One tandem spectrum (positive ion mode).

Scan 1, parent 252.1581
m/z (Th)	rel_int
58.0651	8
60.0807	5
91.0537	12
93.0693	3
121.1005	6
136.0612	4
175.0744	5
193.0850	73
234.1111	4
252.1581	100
C14H22NO3+; most likely C14H22NO3 as [M]+. No structure assigned. Retention 40 s.
Chance of each structure for C14H22NO3 [M]+: 0.14 C[N+](C)(C)CCOC(=O)C(O)Cc1ccccc1 (in silico); 0.86 something else
Peak assignments: 58.0651: C3H8N+ (loss of C11H14O3); 60.0807: C3H10N+ (loss of C11H12O3); 91.0537: C7H7+ (loss of C7H15NO3); 93.0693: C7H9+ (loss of C7H13NO3); 121.1005: C9H13+ (loss of C5H9NO3); 175.0744: C11H11O2+ (loss of C3H11NO); 193.0850: C11H13O3+ (loss of C3H9N); 252.1581: precursor

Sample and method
Run details: run type: blank; method: laboratory 30
Study: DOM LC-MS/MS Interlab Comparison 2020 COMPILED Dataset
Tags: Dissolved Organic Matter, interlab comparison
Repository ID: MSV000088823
